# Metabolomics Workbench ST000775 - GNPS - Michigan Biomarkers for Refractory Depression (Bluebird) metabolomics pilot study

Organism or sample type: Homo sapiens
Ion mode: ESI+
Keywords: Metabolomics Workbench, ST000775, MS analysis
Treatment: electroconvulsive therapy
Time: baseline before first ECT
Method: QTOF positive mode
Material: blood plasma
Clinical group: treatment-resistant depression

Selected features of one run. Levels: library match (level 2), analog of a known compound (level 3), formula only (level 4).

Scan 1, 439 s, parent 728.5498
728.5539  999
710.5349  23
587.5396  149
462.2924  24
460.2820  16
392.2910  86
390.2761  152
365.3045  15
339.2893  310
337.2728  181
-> C41H79NO7P+; most likely C41H78NO7P as [M+H]+. No structure assigned. Estimated probability 0.99.
Peak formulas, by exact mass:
  337.2728 C21H37O3+
  339.2893 C21H39O3+
  365.3045 C23H41O3+
  390.2761 C20H41NO4P+
  392.2910 C20H43NO4P+
  460.2820 C23H43NO6P+
  587.5396 C39H71O3+
  728.5539 C41H79NO7P+ (precursor)

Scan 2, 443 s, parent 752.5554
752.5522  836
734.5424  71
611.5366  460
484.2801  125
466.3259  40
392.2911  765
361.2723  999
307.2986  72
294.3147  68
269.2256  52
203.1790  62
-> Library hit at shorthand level: PE O-38:5 | C43H78NO7P | [M+H]+.
Peak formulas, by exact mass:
  203.1790 C15H23+
  269.2256 C20H29+
  294.3147 C20H40N+
  307.2986 C21H39O+
  361.2723 C23H37O3+
  392.2911 C20H43NO4P+
  484.2801 C25H43NO6P+
  752.5522 C43H79NO7P+ (precursor)

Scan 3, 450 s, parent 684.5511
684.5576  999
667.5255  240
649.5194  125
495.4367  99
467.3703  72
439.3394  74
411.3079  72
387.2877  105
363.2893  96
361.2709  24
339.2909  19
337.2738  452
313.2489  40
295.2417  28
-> DG 18:2_22:5, C43H70O5, [M+NH4]+; diacylglycerol by its class-specific fragments. Chain lengths come from the fragments; sn-positions and double-bond positions are open.
Peak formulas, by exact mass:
  295.2417 C22H31+
  337.2738 C21H37O3+
  339.2909 C21H39O3+
  363.2893 C23H39O3+
  387.2877 C25H39O3+
  439.3394 C26H47O5+
  467.3703 C28H51O5+
  649.5194 C43H69O4+ loss of H2O + NH3
  684.5576 C43H74NO5+ (precursor)

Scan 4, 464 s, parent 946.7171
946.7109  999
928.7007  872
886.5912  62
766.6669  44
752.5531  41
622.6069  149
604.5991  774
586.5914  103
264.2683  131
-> C52H99NO13, [M+H]+: Hex2Cer 18:1;O2/22:0 or an isomer (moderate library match).
Peak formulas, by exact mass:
  264.2683 C18H34N+
  586.5914 C40H76NO+
  604.5991 C40H78NO2+
  946.7109 C52H100NO13+ (precursor)

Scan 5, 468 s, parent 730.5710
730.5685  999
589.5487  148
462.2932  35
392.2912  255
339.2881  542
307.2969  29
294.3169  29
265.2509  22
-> C41H80NO7P, [M+H]+: PE O-36:2 or an isomer (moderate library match). Compound class: ether phosphatidylethanolamine.
Peak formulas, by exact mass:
  294.3169 C20H40N+
  339.2881 C21H39O3+
  392.2912 C20H43NO4P+
  730.5685 C41H81NO7P+ (precursor)

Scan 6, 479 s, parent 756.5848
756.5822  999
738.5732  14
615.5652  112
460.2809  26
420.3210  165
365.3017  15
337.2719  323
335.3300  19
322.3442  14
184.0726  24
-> Precursor ion composition C43H83NO7P+; no structure assigned.
Peak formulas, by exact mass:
  184.0726 C5H15NO4P+
  335.3300 C23H43O+
  337.2719 C21H37O3+
  420.3210 C26H44O4+•
  460.2809 C23H43NO6P+
  756.5822 C43H83NO7P+ (precursor)

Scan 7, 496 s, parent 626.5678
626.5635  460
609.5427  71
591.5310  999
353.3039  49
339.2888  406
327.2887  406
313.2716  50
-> diacylglycerol; DG 17:0_18:1; C38H72O5; [M+NH4]+.
Peak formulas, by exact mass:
  327.2887 C20H39O3+
  339.2888 C21H39O3+
  353.3039 C22H41O3+
  609.5427 C38H73O5+ loss of NH3

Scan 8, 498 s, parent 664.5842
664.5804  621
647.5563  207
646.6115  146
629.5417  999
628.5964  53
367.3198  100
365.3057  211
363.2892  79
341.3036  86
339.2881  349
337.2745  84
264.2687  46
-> The ion is best explained as C41H78NO5+.
Peak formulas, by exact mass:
  264.2687 C18H34N+
  337.2745 C21H37O3+
  339.2881 C21H39O3+
  341.3036 C21H41O3+
  363.2892 C23H39O3+
  365.3057 C23H41O3+
  367.3198 C23H43O3+
  664.5804 C41H78NO5+ (precursor)

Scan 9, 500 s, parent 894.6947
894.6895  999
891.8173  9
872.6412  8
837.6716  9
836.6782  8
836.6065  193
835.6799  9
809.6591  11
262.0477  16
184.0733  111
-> Lipid: PC 44:4 (C52H96NO8P, [M+H]+).
Peak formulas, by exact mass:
  184.0733 C5H15NO4P+
  262.0477 C9H13NO6P+
  837.6716 C50H94O7P+ loss of C2H3NO
  894.6895 C52H97NO8P+ (precursor)

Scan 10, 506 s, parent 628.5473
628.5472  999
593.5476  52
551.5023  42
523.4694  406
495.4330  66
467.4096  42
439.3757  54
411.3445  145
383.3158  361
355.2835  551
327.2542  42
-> Lipid: TG 34:0 (C37H70O6, [M+NH4]+).
Peak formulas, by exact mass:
  327.2542 C19H35O4+
  355.2835 C21H39O4+
  383.3158 C23H43O4+
  411.3445 C25H47O4+
  439.3757 C27H51O4+
  467.4096 C29H55O4+
  523.4694 C33H63O4+
  551.5023 C35H67O4+ loss of C2H7NO2
  628.5472 C37H74NO6+ (precursor)

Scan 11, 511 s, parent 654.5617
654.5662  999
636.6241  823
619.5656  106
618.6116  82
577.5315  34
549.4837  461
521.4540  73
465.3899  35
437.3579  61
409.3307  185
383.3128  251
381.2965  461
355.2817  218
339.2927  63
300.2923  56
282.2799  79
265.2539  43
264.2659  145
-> Lipid: TG 36:1 (C39H72O6, [M+NH4]+). Sum composition; the individual chains are not resolved.
Peak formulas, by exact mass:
  265.2539 C18H33O+
  282.2799 C18H36NO+
  409.3307 C25H45O4+
  521.4540 C33H61O4+
  654.5662 C39H76NO6+ (precursor)

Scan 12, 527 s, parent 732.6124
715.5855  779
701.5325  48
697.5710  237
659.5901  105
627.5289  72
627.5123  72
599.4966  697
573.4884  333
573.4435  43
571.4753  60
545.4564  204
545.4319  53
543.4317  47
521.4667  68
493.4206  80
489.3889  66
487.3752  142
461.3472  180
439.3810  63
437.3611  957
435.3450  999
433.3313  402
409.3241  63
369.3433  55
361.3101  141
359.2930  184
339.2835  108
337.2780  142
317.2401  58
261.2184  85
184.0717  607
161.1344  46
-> Level 3: TG 42:4 | C45H78O6 | [M+NH4]+.
Peak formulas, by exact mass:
  337.2780 C24H35N+•
  359.2930 C24H39O2+
  361.3101 C24H41O2+
  433.3313 C27H45O4+
  435.3450 C27H47O4+
  437.3611 C27H49O4+
  545.4564 C35H61O4+
  571.4753 C37H63O4+
  573.4884 C37H65O4+
  715.5855 C45H79O6+ loss of NH3

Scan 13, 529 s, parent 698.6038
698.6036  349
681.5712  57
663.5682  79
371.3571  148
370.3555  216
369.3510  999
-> C45H80NO4+; most likely C45H76O4 as [M+NH4]+. No structure assigned. Likely class: Steroids and steroid derivatives. Estimated probability 0.93.
Peak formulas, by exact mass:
  369.3510 C27H45+
  663.5682 C45H75O3+ loss of H2O + NH3
  698.6036 C45H80NO4+ (precursor)

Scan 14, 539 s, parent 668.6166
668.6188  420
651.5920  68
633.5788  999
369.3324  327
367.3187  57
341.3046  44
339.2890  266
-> C41H82NO5+; most likely C41H78O5 as [M+NH4]+. No structure assigned. Estimated probability 0.99.
Peak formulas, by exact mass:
  339.2890 C21H39O3+
  341.3046 C21H41O3+
  367.3187 C23H43O3+
  633.5788 C41H77O4+ loss of H2O + NH3
  651.5920 C41H79O5+ loss of NH3
  668.6188 C41H82NO5+ (precursor)

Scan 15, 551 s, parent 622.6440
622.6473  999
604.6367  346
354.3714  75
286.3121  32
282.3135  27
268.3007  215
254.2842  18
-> Composition C41H84NO2+; not identified further. Estimated probability 1.00.
Peak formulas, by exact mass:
  254.2842 C17H36N+
  268.3007 C18H38N+
  286.3121 C18H40NO+
  354.3714 C23H48NO+
  604.6367 C41H82NO+ loss of H2O
  622.6473 C41H84NO2+ (precursor)

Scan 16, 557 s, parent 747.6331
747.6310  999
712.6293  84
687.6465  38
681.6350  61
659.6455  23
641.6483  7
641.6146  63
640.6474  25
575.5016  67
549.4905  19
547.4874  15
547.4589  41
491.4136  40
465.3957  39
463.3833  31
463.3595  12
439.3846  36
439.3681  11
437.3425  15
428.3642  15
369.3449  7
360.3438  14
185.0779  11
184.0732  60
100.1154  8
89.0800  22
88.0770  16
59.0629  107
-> Fragments are those of a sphingomyelin. Mass fits SM 37:0;O2, C42H87N2O6P, as [M+H]+.
Peak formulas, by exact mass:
  184.0732 C5H15NO4P+
  439.3681 C22H52N2O4P+
  547.4589 C30H64N2O4P+
  547.4874 C32H68O4P+
  659.6455 C41H88O3P+ loss of CN2O3
  747.6310 C42H88N2O6P+ (precursor)

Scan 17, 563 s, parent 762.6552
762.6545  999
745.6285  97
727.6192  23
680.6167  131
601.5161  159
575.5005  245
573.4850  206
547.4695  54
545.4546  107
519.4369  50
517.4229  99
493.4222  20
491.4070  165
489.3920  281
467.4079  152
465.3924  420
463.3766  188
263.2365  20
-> Level 4: C47H88NO6+.
Peak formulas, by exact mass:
  263.2365 C18H31O+
  463.3766 C29H51O4+
  465.3924 C29H53O4+
  467.4079 C29H55O4+
  489.3920 C31H53O4+
  491.4070 C31H55O4+
  493.4222 C31H57O4+
  517.4229 C33H57O4+
  545.4546 C35H61O4+
  547.4695 C35H63O4+
  573.4850 C37H65O4+
  575.5005 C37H67O4+
  601.5161 C39H69O4+
  680.6167 C42H82NO5+ loss of C5H6O
  727.6192 C47H83O5+ loss of H2O + NH3
  762.6545 C47H88NO6+ (precursor)

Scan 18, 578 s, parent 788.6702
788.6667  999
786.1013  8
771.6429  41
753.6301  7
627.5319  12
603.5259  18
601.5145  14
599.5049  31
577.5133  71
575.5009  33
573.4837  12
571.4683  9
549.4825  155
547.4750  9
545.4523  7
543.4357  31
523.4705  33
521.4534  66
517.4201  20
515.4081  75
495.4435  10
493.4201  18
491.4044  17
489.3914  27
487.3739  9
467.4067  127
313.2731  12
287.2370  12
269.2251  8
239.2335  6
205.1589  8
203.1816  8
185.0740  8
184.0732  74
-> Formula only (level 4): ion C49H90NO6+; adduct uncertain.
Peak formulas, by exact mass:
  184.0732 C9H12O4+•
  205.1589 C14H21O+
  269.2251 C20H29+
  287.2370 C20H31O+
  313.2731 C19H37O3+
  467.4067 C29H55O4+
  489.3914 C31H53O4+
  515.4081 C33H55O4+
  521.4534 C33H61O4+
  523.4705 C33H63O4+
  547.4750 C35H63O4+
  575.5009 C37H67O4+
  599.5049 C39H67O4+
  603.5259 C38H69NO4+•
  627.5319 C41H71O4+
